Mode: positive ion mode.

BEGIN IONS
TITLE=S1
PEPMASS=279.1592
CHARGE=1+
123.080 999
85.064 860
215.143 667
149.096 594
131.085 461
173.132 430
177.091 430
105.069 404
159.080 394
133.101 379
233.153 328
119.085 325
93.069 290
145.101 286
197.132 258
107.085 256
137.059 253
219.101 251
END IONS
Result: Ion C16H23O4+, likely [M+H]+ of C16H22O4; structure open. Retention time: 10.3 min.
Peaks: 85.064: C5H9O+; 93.069: C7H9+; 105.069: C8H9+; 107.085: C8H11+; 119.085: C9H11+; 123.080: C8H11O+; 131.085: C10H11+; 133.101: C10H13+; 137.059: C8H9O2+; 145.101: C11H13+; 149.096: C10H13O+; 159.080: C11H11O+; 173.132: C13H17+; 177.091: C11H13O2+; 197.132: C15H17+; 215.143: C15H19O+; 219.101: C13H15O3+; 233.153: C15H21O2+

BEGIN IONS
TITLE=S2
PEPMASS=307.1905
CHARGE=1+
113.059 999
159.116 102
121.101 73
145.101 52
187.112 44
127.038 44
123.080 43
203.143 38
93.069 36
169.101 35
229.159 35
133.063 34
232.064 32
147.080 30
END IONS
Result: Ion formula C18H27O4+; adduct and structure open. Retention time: 10.3 min.
Peaks: 113.059: C6H9O2+; 121.101: C9H13+; 123.080: C8H11O+; 127.038: C6H7O3+; 145.101: C11H13+; 159.116: C12H15+; 187.112: C13H15O+

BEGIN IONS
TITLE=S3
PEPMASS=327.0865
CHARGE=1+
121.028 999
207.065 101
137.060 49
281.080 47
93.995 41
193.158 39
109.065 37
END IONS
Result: Ion formula C18H15O6+; adduct and structure open. Retention time: 10.7 min.
Peaks: 121.028: C7H5O2+; 137.060: C8H9O2+; 207.065: C11H11O4+; 281.080: C17H13O4+

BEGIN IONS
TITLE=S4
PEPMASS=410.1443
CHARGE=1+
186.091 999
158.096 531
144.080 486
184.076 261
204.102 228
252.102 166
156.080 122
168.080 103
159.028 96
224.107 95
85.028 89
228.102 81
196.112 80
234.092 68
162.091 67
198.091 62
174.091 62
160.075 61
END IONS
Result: Ion C19H24NO9+, likely [M+H]+ of C19H23NO9; structure open. Retention time: 9.9 min.
Peaks: 85.028: C4H5O2+; 144.080: C10H10N+; 156.080: C11H10N+; 158.096: C11H12N+; 159.028: C6H7O5+; 160.075: C10H10NO+; 162.091: C10H12NO+; 168.080: C12H10N+; 174.091: C11H12NO+; 184.076: C12H10NO+; 186.091: C12H12NO+; 196.112: C14H14N+; 198.091: C13H12NO+; 204.102: C12H14NO2+; 224.107: C15H14NO+; 252.102: C16H14NO2+

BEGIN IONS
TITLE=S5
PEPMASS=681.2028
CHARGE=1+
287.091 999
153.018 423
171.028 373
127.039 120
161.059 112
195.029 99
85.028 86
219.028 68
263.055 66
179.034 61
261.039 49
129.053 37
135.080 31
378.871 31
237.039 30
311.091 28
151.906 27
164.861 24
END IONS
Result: Ion C31H37O17+, likely [M+H]+ of C31H36O17; structure open. Retention time: 10.9 min.
Peaks: 85.028: C4H5O2+; 127.039: C6H7O3+; 153.018: C7H5O4+; 161.059: C10H9O2+; 171.028: C7H7O5+; 195.029: C9H7O5+; 219.028: C11H7O5+; 261.039: C13H9O6+; 263.055: C13H11O6+; 287.091: C16H15O5+

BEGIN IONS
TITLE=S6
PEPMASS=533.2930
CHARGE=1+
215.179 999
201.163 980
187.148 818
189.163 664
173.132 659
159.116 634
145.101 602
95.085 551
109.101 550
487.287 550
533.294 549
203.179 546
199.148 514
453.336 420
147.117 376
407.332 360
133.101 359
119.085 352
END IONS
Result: The ion is best explained as C30H45O6S+. Retention time: 10.9 min.
Peaks: 95.085: C7H11+; 109.101: C8H13+; 119.085: C9H11+; 133.101: C10H13+; 145.101: C11H13+; 147.117: C11H15+; 159.116: C12H15+; 173.132: C13H17+; 187.148: C14H19+; 189.163: C14H21+; 199.148: C15H19+; 201.163: C15H21+; 203.179: C15H23+; 215.179: C16H23+; 487.287: C29H43O4S+; 533.294: C30H45O6S+ (precursor)

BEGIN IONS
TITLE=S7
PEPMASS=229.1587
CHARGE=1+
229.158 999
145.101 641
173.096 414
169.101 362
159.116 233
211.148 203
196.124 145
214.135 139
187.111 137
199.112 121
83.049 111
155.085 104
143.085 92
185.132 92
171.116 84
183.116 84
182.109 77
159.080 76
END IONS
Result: Ion formula C16H21O+; adduct and structure open. Retention time: 10.9 min.
Peaks: 83.049: C5H7O+; 143.085: C11H11+; 145.101: C11H13+; 155.085: C12H11+; 159.080: C11H11O+; 159.116: C12H15+; 169.101: C13H13+; 171.116: C13H15+; 173.096: C12H13O+; 182.109: C14H14+•; 183.116: C14H15+; 185.132: C14H17+; 187.111: C13H15O+; 196.124: C15H16+•; 199.112: C14H15O+; 211.148: C16H19+; 214.135: C15H18O+•; 229.158: C16H21O+ (precursor)

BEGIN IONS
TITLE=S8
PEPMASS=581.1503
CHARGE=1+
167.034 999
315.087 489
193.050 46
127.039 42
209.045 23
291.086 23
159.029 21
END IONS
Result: Ion formula C26H29O15+; adduct and structure open. Retention time: 10.8 min.
Peaks: 127.039: C6H7O3+; 167.034: C8H7O4+; 193.050: C10H9O4+

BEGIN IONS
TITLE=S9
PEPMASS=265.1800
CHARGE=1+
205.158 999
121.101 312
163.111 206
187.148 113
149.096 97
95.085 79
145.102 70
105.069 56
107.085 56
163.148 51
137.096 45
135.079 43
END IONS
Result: Ion formula C16H25O3+; adduct and structure open. Retention time: 10.7 min.
Peaks: 95.085: C7H11+; 105.069: C8H9+; 107.085: C8H11+; 121.101: C9H13+; 135.079: C9H11O+; 137.096: C9H13O+; 149.096: C10H13O+; 163.111: C11H15O+; 163.148: C12H19+; 187.148: C14H19+; 205.158: C14H21O+

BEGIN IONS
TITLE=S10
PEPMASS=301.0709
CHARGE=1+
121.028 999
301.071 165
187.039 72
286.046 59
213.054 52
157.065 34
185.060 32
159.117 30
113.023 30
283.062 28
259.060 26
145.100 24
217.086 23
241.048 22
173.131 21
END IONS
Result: Ion formula C16H13O6+; adduct and structure open. Retention time: 10.3 min.
Peaks: 121.028: C7H5O2+; 187.039: C11H7O3+; 213.054: C13H9O3+; 301.071: C16H13O6+ (precursor)

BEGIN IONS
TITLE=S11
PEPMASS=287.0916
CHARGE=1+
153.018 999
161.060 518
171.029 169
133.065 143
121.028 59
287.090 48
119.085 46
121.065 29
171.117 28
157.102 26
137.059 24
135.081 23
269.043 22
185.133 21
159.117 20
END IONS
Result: Ion formula C16H15O5+; adduct and structure open. Retention time: 10.8 min.
Peaks: 119.085: C9H11+; 121.028: C7H5O2+; 133.065: C9H9O+; 153.018: C7H5O4+; 161.060: C10H9O2+; 171.029: C7H7O5+; 287.090: C16H15O5+ (precursor)

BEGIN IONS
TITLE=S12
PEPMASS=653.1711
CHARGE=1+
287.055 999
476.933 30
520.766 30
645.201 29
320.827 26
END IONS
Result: Ion formula C29H33O17+; adduct and structure open. Likely class: Flavonoids. Retention time: 10.0 min.
Possible structures for C29H32O17 [M+H]+ (probability): Luteolin 7-(6'''-acetylallosyl-(1->2)-glucoside), CC(=O)OCC1OC(OC2C(Oc3cc(O)c4c(=O)cc(-c5ccc(O)c(O)c5)oc4c3)OC(CO)C(O)C2O)C(O)C(O)C1O 0.12; something else 0.88
Peaks: 287.055: C15H11O6+

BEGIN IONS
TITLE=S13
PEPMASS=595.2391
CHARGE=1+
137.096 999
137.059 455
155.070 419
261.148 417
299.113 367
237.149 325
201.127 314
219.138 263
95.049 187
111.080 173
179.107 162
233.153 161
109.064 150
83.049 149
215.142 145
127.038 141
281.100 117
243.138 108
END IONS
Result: Ion formula C29H39O13+; adduct and structure open. Retention time: 9.9 min.
Peaks: 83.049: C5H7O+; 95.049: C6H7O+; 109.064: C7H9O+; 111.080: C7H11O+; 127.038: C6H7O3+; 137.059: C8H9O2+; 137.096: C9H13O+; 155.070: C8H11O3+; 179.107: C11H15O2+; 201.127: C14H17O+; 215.142: C15H19O+; 219.138: C14H19O2+; 233.153: C15H21O2+; 237.149: C14H21O3+; 261.148: C16H21O3+; 281.100: C14H17O6+

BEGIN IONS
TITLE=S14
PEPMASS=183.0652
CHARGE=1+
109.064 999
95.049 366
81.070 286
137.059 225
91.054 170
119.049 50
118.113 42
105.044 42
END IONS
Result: Ion C9H11O4+, likely [M+H]+ of C9H10O4; structure open. Retention time: 10.6 min.
Peaks: 81.070: C6H9+; 91.054: C7H7+; 95.049: C6H7O+; 109.064: C7H9O+; 119.049: C8H7O+; 137.059: C8H9O2+

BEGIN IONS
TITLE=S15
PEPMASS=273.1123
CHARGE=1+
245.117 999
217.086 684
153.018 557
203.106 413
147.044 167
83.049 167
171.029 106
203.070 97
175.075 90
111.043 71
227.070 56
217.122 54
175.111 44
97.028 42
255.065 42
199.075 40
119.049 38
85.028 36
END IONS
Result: Ion formula C16H17O4+; adduct and structure open. Retention time: 10.3 min.
Peaks: 83.049: C5H7O+; 97.028: C5H5O2+; 111.043: C6H7O2+; 147.044: C9H7O2+; 153.018: C7H5O4+; 175.075: C11H11O2+; 175.111: C12H15O+; 203.070: C12H11O3+; 203.106: C13H15O2+; 217.086: C13H13O3+; 217.122: C14H17O2+; 227.070: C14H11O3+; 245.117: C15H17O3+

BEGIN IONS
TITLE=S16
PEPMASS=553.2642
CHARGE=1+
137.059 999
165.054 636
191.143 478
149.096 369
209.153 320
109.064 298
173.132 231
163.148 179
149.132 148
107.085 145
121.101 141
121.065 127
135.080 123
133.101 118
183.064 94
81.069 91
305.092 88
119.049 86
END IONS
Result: Ion formula C28H41O11+; adduct and structure open. Retention time: 10.5 min.
Peaks: 81.069: C6H9+; 107.085: C8H11+; 109.064: C7H9O+; 119.049: C8H7O+; 121.065: C8H9O+; 121.101: C9H13+; 133.101: C10H13+; 135.080: C9H11O+; 137.059: C8H9O2+; 149.096: C10H13O+; 149.132: C11H17+; 163.148: C12H19+; 165.054: C9H9O3+; 173.132: C13H17+; 183.064: C9H11O4+; 191.143: C13H19O+; 209.153: C13H21O2+

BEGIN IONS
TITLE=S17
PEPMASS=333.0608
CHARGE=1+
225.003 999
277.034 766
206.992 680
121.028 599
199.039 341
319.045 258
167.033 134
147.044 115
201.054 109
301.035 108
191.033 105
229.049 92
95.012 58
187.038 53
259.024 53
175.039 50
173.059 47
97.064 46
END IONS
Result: Ion formula C16H13O8+; adduct and structure open. Retention time: 10.8 min.
Peaks: 95.012: C5H3O2+; 121.028: C7H5O2+; 147.044: C9H7O2+; 167.033: C8H7O4+; 173.059: C11H9O2+; 175.039: C10H7O3+; 187.038: C11H7O3+; 191.033: C10H7O4+; 199.039: C12H7O3+; 201.054: C12H9O3+; 225.003: C9H5O7+; 229.049: C13H9O4+; 259.024: C13H7O6+; 277.034: C13H9O7+; 319.045: C15H11O8+

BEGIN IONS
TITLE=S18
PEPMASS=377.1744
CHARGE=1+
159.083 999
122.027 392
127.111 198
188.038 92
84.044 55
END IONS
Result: Ion C16H29N2O6S+, likely [M+H]+ of C16H28N2O6S; structure open. Likely class: Carboxylic acids and derivatives. Retention time: 10.0 min.
Peaks: 84.044: C4H6NO+; 122.027: C3H8NO2S+; 127.111: C8H15O+; 159.083: C8H15OS+

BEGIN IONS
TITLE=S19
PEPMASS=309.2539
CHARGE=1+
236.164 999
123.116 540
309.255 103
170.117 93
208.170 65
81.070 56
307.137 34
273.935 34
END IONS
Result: Ion C18H33N2O2+, likely [M+H]+ of C18H32N2O2; structure open. Retention time: 10.8 min.
Peaks: 81.070: C6H9+; 123.116: C9H15+; 170.117: C9H16NO2+; 236.164: C14H22NO2+; 309.255: C18H33N2O2+ (precursor)

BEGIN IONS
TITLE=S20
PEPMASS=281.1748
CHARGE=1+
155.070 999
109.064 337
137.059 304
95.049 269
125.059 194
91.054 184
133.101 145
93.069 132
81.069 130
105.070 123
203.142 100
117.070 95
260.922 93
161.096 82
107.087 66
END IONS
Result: Ion C16H25O4+, likely [M+H]+ of C16H24O4; structure open. Retention time: 9.7 min.
Peaks: 81.069: C6H9+; 91.054: C7H7+; 93.069: C7H9+; 95.049: C6H7O+; 105.070: C8H9+; 109.064: C7H9O+; 117.070: C9H9+; 125.059: C7H9O2+; 133.101: C10H13+; 137.059: C8H9O2+; 155.070: C8H11O3+; 161.096: C11H13O+; 203.142: C14H19O+

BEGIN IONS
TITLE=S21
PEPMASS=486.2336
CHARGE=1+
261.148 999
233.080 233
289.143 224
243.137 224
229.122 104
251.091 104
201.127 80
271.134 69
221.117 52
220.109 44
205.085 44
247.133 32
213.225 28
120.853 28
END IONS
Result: Ion C23H36NO10+, likely [M+NH4]+ of C23H32O10; structure open. Retention time: 10.8 min.
Peaks: 201.127: C14H17O+; 205.085: C12H13O3+; 221.117: C13H17O3+; 229.122: C15H17O2+; 233.080: C13H13O4+; 243.137: C16H19O2+; 251.091: C13H15O5+; 261.148: C16H21O3+; 289.143: C17H21O4+

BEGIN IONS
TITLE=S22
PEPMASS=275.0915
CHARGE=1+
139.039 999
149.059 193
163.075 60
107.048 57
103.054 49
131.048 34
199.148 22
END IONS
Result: Ion C15H15O5+, likely [M+H]+ of C15H14O5; structure open. Retention time: 10.1 min.
Possible structures for C15H14O5 [M+H]+ (probability): Luteoliflavan, Oc1cc(O)c2c(c1)OC(c1ccc(O)c(O)c1)CC2 0.07; Afzelechin, Oc1ccc(C2Oc3cc(O)cc(O)c3CC2O)cc1 0.07; something else 0.86
Peaks: 103.054: C8H7+; 107.048: C7H7O+; 139.039: C7H7O3+; 149.059: C9H9O2+; 163.075: C10H11O2+

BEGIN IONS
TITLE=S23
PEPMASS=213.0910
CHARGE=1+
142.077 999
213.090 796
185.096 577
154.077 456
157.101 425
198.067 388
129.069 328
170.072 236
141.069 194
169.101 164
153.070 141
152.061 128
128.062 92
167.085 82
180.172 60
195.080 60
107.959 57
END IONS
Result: Ion formula C14H13O2+; adduct and structure open. Retention time: 9.7 min.
Peaks: 129.069: C10H9+; 141.069: C11H9+; 142.077: C11H10+•; 152.061: C12H8+•; 153.070: C12H9+; 154.077: C12H10+•; 157.101: C12H13+; 167.085: C13H11+; 169.101: C13H13+; 170.072: C12H10O+•; 185.096: C13H13O+; 195.080: C14H11O+; 198.067: C13H10O2+•; 213.090: C14H13O2+ (precursor)

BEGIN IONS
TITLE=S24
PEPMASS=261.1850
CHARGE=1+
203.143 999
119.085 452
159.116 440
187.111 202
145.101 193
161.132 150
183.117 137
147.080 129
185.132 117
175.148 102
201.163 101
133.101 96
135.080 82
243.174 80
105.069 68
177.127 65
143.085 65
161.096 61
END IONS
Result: Ion formula C17H25O2+; adduct and structure open. Retention time: 10.9 min.
Peaks: 105.069: C8H9+; 119.085: C9H11+; 133.101: C10H13+; 135.080: C9H11O+; 143.085: C11H11+; 145.101: C11H13+; 147.080: C10H11O+; 159.116: C12H15+; 161.096: C11H13O+; 161.132: C12H17+; 175.148: C13H19+; 177.127: C12H17O+; 183.117: C14H15+; 185.132: C14H17+; 187.111: C13H15O+; 201.163: C15H21+; 203.143: C14H19O+; 243.174: C17H23O+

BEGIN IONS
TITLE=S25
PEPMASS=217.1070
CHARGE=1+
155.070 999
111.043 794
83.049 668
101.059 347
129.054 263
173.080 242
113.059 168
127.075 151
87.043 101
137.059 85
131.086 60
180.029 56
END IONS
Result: Ion C10H17O5+, likely [M+H]+ of C10H16O5; structure open. Retention time: 10.1 min.
Possible structures (probability): Lactone G (AA-DEG), O=C1CCCCC(=O)OCCOCCO1 as [M+H]+ 0.30; bis(2-hydroxyethyl) hexanedioate, O=C(CCCCC(=O)OCCO)OCCO as [M+H-H2O]+ 0.14; something else 0.56
Peaks: 83.049: C5H7O+; 87.043: C4H7O2+; 101.059: C5H9O2+; 111.043: C6H7O2+; 113.059: C6H9O2+; 127.075: C7H11O2+; 129.054: C6H9O3+; 137.059: C8H9O2+; 155.070: C8H11O3+; 173.080: C8H13O4+

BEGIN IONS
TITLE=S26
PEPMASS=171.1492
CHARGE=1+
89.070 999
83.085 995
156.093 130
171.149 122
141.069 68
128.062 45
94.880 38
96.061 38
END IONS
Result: Ion C9H19N2O+, likely [M+H]+ of C9H18N2O; structure open. Retention time: 10.9 min.
Peaks: 83.085: C6H11+; 89.070: C3H9N2O+; 171.149: C9H19N2O+ (precursor)

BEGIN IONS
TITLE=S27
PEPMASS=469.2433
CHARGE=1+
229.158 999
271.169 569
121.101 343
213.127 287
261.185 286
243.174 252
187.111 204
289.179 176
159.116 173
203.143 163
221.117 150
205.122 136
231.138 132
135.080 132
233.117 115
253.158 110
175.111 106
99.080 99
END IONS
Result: Ion formula C24H37O9+; adduct and structure open. Retention time: 10.9 min.
Peaks: 99.080: C6H11O+; 121.101: C9H13+; 135.080: C9H11O+; 159.116: C12H15+; 175.111: C12H15O+; 187.111: C13H15O+; 203.143: C14H19O+; 205.122: C13H17O2+; 213.127: C15H17O+; 221.117: C13H17O3+; 229.158: C16H21O+; 231.138: C15H19O2+; 233.117: C14H17O3+; 243.174: C17H23O+; 253.158: C18H21O+; 261.185: C17H25O2+; 271.169: C18H23O2+; 289.179: C18H25O3+

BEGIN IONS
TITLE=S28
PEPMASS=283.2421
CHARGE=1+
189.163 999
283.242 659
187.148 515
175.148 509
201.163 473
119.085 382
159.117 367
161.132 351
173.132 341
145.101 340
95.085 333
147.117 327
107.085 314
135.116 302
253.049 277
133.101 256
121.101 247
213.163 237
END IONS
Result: Ion formula C21H31+; adduct and structure open. Retention time: 10.4 min.
Possible structures (probability): C=CC1CCC2C3C(O)CC4CC(O)CCC4(C)C3CCC12C as [M+H-2H2O]+ 0.23; C=CC1CCC2C3CCC4CC(O)CCC4(C)C3CC(O)C12C as [M+H-2H2O]+ 0.07; C=CC1CCC2C(=CC=C3CCCCC3=C)CCCC12C as [M+H]+ 0.05; something else 0.65
Peaks: 95.085: C7H11+; 107.085: C8H11+; 119.085: C9H11+; 121.101: C9H13+; 133.101: C10H13+; 135.116: C10H15+; 145.101: C11H13+; 147.117: C11H15+; 159.117: C12H15+; 161.132: C12H17+; 173.132: C13H17+; 175.148: C13H19+; 187.148: C14H19+; 189.163: C14H21+; 201.163: C15H21+; 213.163: C16H21+; 283.242: C21H31+ (precursor)

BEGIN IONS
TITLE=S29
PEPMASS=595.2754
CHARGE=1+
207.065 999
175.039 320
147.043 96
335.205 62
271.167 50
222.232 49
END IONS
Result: Ion formula C30H43O12+; adduct and structure open. Retention time: 10.9 min.
Peaks: 147.043: C9H7O2+; 175.039: C10H7O3+; 207.065: C11H11O4+; 335.205: C16H31O7+

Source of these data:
Organism: Sorghum bicolor
Mass spectrometer: Orbitrap Fusion
This injection: method: HSS T3 reversed-phase LC, positive ESI, Orbitrap Fusion; strain: accession PI56; material: root
Project: Sorghum Root Metabolomics
Accession: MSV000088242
